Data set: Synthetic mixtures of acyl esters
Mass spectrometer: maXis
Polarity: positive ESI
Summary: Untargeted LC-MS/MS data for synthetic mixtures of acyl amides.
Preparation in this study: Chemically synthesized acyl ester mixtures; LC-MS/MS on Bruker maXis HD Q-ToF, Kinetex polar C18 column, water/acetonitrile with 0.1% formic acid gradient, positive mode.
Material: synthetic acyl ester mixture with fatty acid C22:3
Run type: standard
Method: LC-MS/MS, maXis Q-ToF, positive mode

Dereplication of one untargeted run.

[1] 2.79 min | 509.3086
strong (>30%): 509.309 [C26H46NaO8+ precursor]
medium (5-30%): 323.183 [C16H28NaO5+ loss of C10H18O3]
weak (<5%): 153.051 209.115 [C10H18NaO3+] 304.165 305.173 [C16H26NaO4+] 324.187 361.236 379.247 [C22H35O5+ loss of C4H11NaO3] 380.248 435.235 [C22H36NaO7+ loss of C4H10O] 453.249 507.285
Which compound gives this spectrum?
Ion C26H46NaO8+, likely [M+Na]+ of C26H46O8; structure open.

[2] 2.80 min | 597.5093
strong (>30%): 245.226 [C18H29+] 263.237 [C18H31O+] 281.248
medium (5-30%): 147.116 149.132 151.111 [C10H15O+] 151.148 [C11H19+] 153.127 [C10H17O+] 161.132 163.148 165.127 [C11H17O+] 165.164 [C12H21+] 167.142 [C11H19O+] 169.122 [C10H17O2+] 175.148 [C13H19+] 179.143 [C12H19O+] 179.179 [C13H23+] 181.158 [C12H21O+] 183.138 [C11H19O2+] 189.164 [C14H21+] 193.158 [C13H21O+] 197.153 [C12H21O2+] 207.174 221.226 [C16H29+] 246.230 264.241 282.252
weak (<5%): 203.179 [C15H23+]
Best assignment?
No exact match. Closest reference: *OC(CC=CCCCCCCCC(=O)O)CCCCCC with * = one 18:1 acyl chain ([M+H]+ 563.5034), shifted by +34.0055 (+H2O2). Ion C36H69O6+, neutral C36H68O6. Likely change: two hydroxyls across a double bond. The link is tentative.

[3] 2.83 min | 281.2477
strong (>30%): 147.116 149.132 161.133 163.147 175.148 245.226 [C18H29+ loss of 2 H2O]
medium (5-30%): 148.121 151.112 [C10H15O+ loss of C8H18O] 151.147 [C11H19+ loss of C7H14O2] 153.127 [C10H17O+ loss of C8H16O] 162.135 165.127 [C11H17O+ loss of C7H16O] 165.163 [C12H21+ loss of C6H12O2] 167.143 [C11H19O+ loss of C7H14O] 176.152 177.162 179.143 [C12H19O+ loss of C6H14O] 179.179 [C13H23+ loss of C5H10O2] 181.159 [C12H21O+ loss of C6H12O] 189.164 190.167 193.157 207.174 [C14H23O+ loss of C4H10O] 219.210 [C16H27+ loss of C2H6O2] 221.227 246.230 263.237 [C18H31O+ loss of H2O]
weak (<5%): 203.180 [C15H23+ loss of C3H10O2]
Identity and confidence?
Ion C18H33O2+, likely [M+H]+ of C18H32O2; structure open.

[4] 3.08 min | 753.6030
strong (>30%): 359.295 [C24H39O2+]
medium (5-30%): 149.132 163.148 177.163 [C13H21+] 195.138 [C12H19O2+] 209.154 [C13H21O2+] 249.185 [C16H25O2+] 263.201 [C17H27O2+] 323.274 [C24H35+] 341.284 [C24H37O+] 360.299
weak (<5%): 181.123 [C11H17O2+] 223.169 [C14H23O2+] 245.227 [C18H29+] 342.287
What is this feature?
Composition C48H81O6+; not identified further. Class: Steroids and steroid derivatives.

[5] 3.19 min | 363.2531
strong (>30%): 145.101 147.080 [C10H11O+] 147.117 161.095 [C11H13O+] 163.149 175.113 287.201 289.217 [C19H29O2+ loss of C3H6O2] 291.233 299.235 327.232 [C22H31O2+ loss of 2 H2O] 345.243 [C22H33O3+ loss of H2O] 346.244
medium (5-30%): 145.041 145.063 149.095 [C10H13O+] 149.132 151.075 [C9H11O2+] 159.080 [C11H11O+] 159.116 161.059 [C10H9O2+] 163.075 [C10H11O2+] 171.115 173.096 [C12H13O+ loss of C10H22O3] 261.222 317.248 [C21H33O2+ loss of CH2O2] 331.226 [C21H31O3+ loss of CH4O] 339.219
What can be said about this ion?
Composition C22H35O4+; not identified further.

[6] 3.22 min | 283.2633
strong (>30%): 149.132 153.127 [C10H17O+ loss of C8H18O] 163.148 177.164
medium (5-30%): 150.135 151.147 [C11H19+ loss of C7H16O2] 164.150 165.163 [C12H21+ loss of C6H14O2] 167.143 [C11H19O+ loss of C7H16O] 181.159 [C12H21O+ loss of C6H14O] 191.179 195.174 [C13H23O+ loss of C5H12O] 205.195 [C15H25+ loss of C3H10O2] 247.242 [C18H31+ loss of 2 H2O] 248.245 265.253 [C18H33O+ loss of H2O]
weak (<5%): 209.191
What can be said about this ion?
Ion C18H35O2+, likely [M+H]+ of C18H34O2; structure open. Class: Fatty Acyls.

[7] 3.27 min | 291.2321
strong (>30%): 147.116 149.131 291.232 [C19H31O2+ precursor]
medium (5-30%): 145.100 148.122 157.102 [C12H13+ loss of C7H18O2] 159.117 161.132 163.149 173.132 [C13H17+ loss of C6H14O2] 175.146 195.137 [C12H19O2+ loss of C7H12] 209.154 245.228 273.221 [C19H29O+ loss of H2O] 274.224
weak (<5%): 146.109 149.095 150.134 164.149 171.118 174.134 177.129 179.109 191.143 [C13H19O+ loss of C6H12O] 199.149 210.155 247.207
Which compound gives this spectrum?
Composition C19H31O2+; not identified further.
Possible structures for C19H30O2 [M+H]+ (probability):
  androst-5-en-3beta,17beta-diol, CC12CCC(O)CC1=CCC1C2CCC2(C)C(O)CCC12: 0.26
  4-Androstenediol, CC12CCC(O)C=C1CCC1C2CCC2(C)C(O)CCC12: 0.17
  C=CC1(C)CCC2(O1)C(=O)CCC1C(C)(C)CCCC12C: 0.10
  C=CC1(C)COC2(C1)C(=O)CCC1C(C)(C)CCCC12C: 0.09
  Dihydrotestosterone, CC12CCC3C(CCC4CC(=O)CCC43C)C1CCC2O: 0.03
  none of these: 0.35

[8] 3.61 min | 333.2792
strong (>30%): 147.116 149.132 163.148 333.277 [C22H37O2+ precursor]
medium (5-30%): 145.102 148.120 150.135 159.115 161.133 164.151 171.116 [C13H15+ loss of C9H22O2] 173.133 [C13H17+ loss of C9H20O2] 177.163 [C13H21+ loss of C9H16O2] 187.148 [C14H19+ loss of C8H18O2] 251.205 291.231 [C19H31O2+ loss of C3H6] 315.270 331.261
weak (<5%): 149.094 240.266 263.195
Which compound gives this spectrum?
Composition C22H37O2+; not identified further. Possibly formed in the source.
